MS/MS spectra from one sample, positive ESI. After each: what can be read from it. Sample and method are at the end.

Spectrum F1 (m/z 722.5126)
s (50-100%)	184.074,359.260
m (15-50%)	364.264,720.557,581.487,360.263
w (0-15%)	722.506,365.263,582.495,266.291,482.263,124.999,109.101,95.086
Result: Composition C41H73NO7P+; not identified further. Observed at 775 s.
Annotated peaks: 95.086 C7H11+ | 109.101 C8H13+ | 184.074 C5H15NO4P+ | 359.260 C23H35O3+

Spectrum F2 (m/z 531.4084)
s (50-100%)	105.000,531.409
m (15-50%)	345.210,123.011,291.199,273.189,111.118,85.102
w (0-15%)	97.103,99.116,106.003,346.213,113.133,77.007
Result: Level 2: C30H58O5S | [M+H]+ | O=C(CCSCCC(=O)OCCCCCCCCCCCC)OCCCCCCC(O)CCCCC The spectrum does not place double bonds or branches. Belongs to Carboxylic acids and derivatives. Observed at 778 s.
Annotated peaks: 85.102 C6H13+ | 105.000 C3H5O2S+ | 111.118 C8H15+ | 113.133 C8H17+ | 123.011 C3H7O3S+ | 273.189 C15H29O2S+ | 291.199 C15H31O3S+ | 345.210 C18H33O4S+ | 531.409 C30H59O5S+ (precursor)

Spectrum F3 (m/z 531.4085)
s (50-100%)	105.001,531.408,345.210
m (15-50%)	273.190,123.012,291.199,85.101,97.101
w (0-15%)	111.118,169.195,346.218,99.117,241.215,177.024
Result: [M+H]+ of C30H58O5S; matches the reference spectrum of CCCCCCCCCCCCOC(=O)CCSCCC(=O)OCCCCCCC(O)CCCCC. Chain, branch and double-bond positions are not determined. Observed at 780 s.
Annotated peaks: 85.101 C6H13+ | 97.101 C7H13+ | 99.117 C7H15+ | 105.001 C3H5O2S+ | 123.012 C3H7O3S+ | 169.195 C12H25+ | 273.190 C15H29O2S+ | 291.199 C15H31O3S+ | 345.210 C18H33O4S+ | 531.408 C30H59O5S+ (precursor)

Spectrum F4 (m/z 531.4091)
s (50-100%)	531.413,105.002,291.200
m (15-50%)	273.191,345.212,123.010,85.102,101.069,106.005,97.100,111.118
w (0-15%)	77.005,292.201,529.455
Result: [M+H]+ of C30H58O5S; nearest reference CCCCCCCCCCCCOC(=O)CCSCCC(=O)OCCCCCCC(O)CCCCC, or a close isomer. The spectrum does not place double bonds or branches. Compound class: Carboxylic acids and derivatives. Observed at 782 s.
Annotated peaks: 77.005 C2H5OS+ | 85.102 C6H13+ | 105.002 C3H5O2S+ | 111.118 C8H15+ | 273.191 C15H29O2S+ | 291.200 C15H31O3S+ | 345.212 C18H33O4S+ | 531.413 C30H59O5S+ (precursor)

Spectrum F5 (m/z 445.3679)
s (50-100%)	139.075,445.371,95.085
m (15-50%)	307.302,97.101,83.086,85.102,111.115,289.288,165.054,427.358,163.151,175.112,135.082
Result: Composition C29H49O3+; not identified further. Class: Steroids and steroid derivatives. Observed at 783 s.
Annotated peaks: 83.086 C6H11+ | 85.102 C6H13+ | 95.085 C7H11+ | 97.101 C7H13+ | 139.075 C8H11O2+ | 175.112 C12H15O+ | 307.302 C21H39O+ | 427.358 C29H47O2+ | 445.371 C29H49O3+ (precursor)
Possible structures for C29H48O3 [M+H]+ (probability): 7% Schleicherastatin 5, CCC(CC(O)C(C)C1CCC2C3C(=O)C=C4CC(O)CCC4(C)C3CCC12C)C(C)C | 4% 3b,5-dihydroxy-5a-stigmast-7-en-6-one, CCC(CCC(C)C1CCC2C3=CC(=O)C4(O)CC(O)CCC4(C)C3CCC21C)C(C)C | 4% CCC(CCC(C)C1CCC2C3CCC4(OO)C=C(O)C=CC4(C)C3CCC12C)C(C)C | 85% other

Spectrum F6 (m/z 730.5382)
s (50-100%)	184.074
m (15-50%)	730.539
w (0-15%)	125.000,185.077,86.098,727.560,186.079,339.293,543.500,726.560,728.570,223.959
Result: [M+H]+ of PC 32:2, C40H76NO8P (rule-based lipid annotation). Observed at 792 s.
Annotated peaks: 125.000 C2H6O4P+ | 184.074 C5H15NO4P+ | 730.539 C40H77NO8P+ (precursor)

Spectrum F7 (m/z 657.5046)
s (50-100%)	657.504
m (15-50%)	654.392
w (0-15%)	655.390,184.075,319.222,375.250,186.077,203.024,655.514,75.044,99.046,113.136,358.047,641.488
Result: No confident match or formula. Observed at 793 s.

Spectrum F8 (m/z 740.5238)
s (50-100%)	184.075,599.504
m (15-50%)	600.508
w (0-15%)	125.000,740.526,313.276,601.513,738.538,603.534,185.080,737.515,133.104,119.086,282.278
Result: Composition C41H75NO8P+; not identified further. Class: Glycerophospholipids. Observed at 795 s.
Annotated peaks: 125.000 C2H6O4P+ | 184.075 C5H15NO4P+ | 313.276 C19H37O3+ | 599.504 C39H67O4+ | 740.526 C41H75NO8P+ (precursor)

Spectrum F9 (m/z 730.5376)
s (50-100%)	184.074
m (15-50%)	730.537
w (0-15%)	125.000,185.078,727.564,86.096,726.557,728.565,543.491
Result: phosphatidylcholine; PC 32:2; C40H76NO8P; [M+H]+. Observed at 795 s.
Annotated peaks: 125.000 C2H6O4P+ | 184.074 C5H15NO4P+ | 730.537 C40H77NO8P+ (precursor)

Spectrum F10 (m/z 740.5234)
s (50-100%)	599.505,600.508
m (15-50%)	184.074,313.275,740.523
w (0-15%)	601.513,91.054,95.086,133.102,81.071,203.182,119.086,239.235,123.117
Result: Composition C41H75NO8P+; not identified further. Class: Glycerophospholipids. Observed at 804 s.
Annotated peaks: 81.071 C6H9+ | 91.054 C7H7+ | 95.086 C7H11+ | 133.102 C10H13+ | 184.074 C5H15NO4P+ | 313.275 C19H37O3+ | 599.505 C39H67O4+ | 740.523 C41H75NO8P+ (precursor)

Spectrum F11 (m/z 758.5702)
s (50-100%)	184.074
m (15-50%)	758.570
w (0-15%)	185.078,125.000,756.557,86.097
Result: Fragments are those of a phosphatidylcholine. Mass fits PC 34:2, C42H80NO8P, as [M+H]+. Observed at 806 s.
Annotated peaks: 125.000 C2H6O4P+ | 184.074 C5H15NO4P+ | 758.570 C42H81NO8P+ (precursor)

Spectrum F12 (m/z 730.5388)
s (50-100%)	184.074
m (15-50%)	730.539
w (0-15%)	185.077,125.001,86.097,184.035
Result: Level 3: PC 32:2 | C40H76NO8P | [M+H]+. Observed at 806 s.
Annotated peaks: 125.001 C2H6O4P+ | 184.074 C5H15NO4P+ | 730.539 C40H77NO8P+ (precursor)

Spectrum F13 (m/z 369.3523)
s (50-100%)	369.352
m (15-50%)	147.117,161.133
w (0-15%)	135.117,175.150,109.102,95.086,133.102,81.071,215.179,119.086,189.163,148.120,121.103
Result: Composition C27H45+; not identified further. Observed at 807 s.
Annotated peaks: 81.071 C6H9+ | 95.086 C7H11+ | 109.102 C8H13+ | 119.086 C9H11+ | 121.103 C9H13+ | 133.102 C10H13+ | 135.117 C10H15+ | 147.117 C11H15+ | 161.133 C12H17+ | 175.150 C13H19+ | 369.352 C27H45+ (precursor)

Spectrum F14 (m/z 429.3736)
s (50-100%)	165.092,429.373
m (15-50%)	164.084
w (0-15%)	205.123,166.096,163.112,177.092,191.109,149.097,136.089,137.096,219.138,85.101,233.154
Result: Composition C29H49O2+; not identified further. Class: Prenol lipids. Observed at 817 s.
Annotated peaks: 149.097 C10H13O+ | 163.112 C11H15O+ | 164.084 C10H12O2+• | 165.092 C10H13O2+ | 177.092 C11H13O2+ | 205.123 C13H17O2+ | 429.373 C29H49O2+ (precursor)

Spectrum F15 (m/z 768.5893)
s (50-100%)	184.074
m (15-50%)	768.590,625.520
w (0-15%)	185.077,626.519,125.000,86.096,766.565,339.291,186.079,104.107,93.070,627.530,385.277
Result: ether phosphatidylcholine; PC O-36:4; C44H82NO7P; [M+H]+. Observed at 821 s.
Annotated peaks: 125.000 C2H6O4P+ | 184.074 C5H15NO4P+ | 768.590 C44H83NO7P+ (precursor)

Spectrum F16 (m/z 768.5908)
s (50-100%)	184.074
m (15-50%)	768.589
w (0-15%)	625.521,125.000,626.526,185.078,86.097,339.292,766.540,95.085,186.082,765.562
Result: Level 3: PC O-36:4 | C44H82NO7P | [M+H]+. Observed at 822 s.
Annotated peaks: 125.000 C2H6O4P+ | 184.074 C5H15NO4P+ | 768.589 C44H83NO7P+ (precursor)

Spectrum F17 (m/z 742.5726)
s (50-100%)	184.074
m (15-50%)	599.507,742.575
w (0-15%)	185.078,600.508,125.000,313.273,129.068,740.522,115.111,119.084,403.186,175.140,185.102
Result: Level 3: PC O-34:3 | C42H80NO7P | [M+H]+. Observed at 823 s.
Annotated peaks: 184.074 C5H15NO4P+ | 599.507 C39H67O4+ | 742.575 C42H81NO7P+ (precursor)

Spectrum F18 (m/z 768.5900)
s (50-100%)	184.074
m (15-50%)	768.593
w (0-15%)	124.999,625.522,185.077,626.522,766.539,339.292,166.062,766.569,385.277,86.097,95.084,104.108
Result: ether phosphatidylcholine; PC O-36:4; C44H82NO7P; [M+H]+. Observed at 824 s.
Annotated peaks: 184.074 C5H15NO4P+ | 768.593 C44H83NO7P+ (precursor)

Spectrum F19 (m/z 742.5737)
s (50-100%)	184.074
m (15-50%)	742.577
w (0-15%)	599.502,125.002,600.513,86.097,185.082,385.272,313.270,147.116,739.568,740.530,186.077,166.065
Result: Lipid: PC O-34:3 (C42H80NO7P, [M+H]+). Observed at 824 s.
Annotated peaks: 86.097 C5H12N+ | 184.074 C5H15NO4P+ | 600.513 C35H71NO4P+ | 742.577 C42H81NO7P+ (precursor)

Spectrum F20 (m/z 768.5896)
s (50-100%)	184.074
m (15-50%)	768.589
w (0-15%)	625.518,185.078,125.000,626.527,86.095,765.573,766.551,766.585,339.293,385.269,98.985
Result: Level 3: PC O-36:4 | C44H82NO7P | [M+H]+. Sum composition; the individual chains are not resolved. Observed at 826 s.
Annotated peaks: 125.000 C2H6O4P+ | 184.074 C5H15NO4P+ | 625.518 C34H74O7P+

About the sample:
Source: Homo sapiens
Acquired on: maXis 4G
Preparation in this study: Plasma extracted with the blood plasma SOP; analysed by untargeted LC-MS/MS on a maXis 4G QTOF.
Material: blood plasma
Clinical group: healthy
Dataset: Nobel twin study blood plasma
Accession: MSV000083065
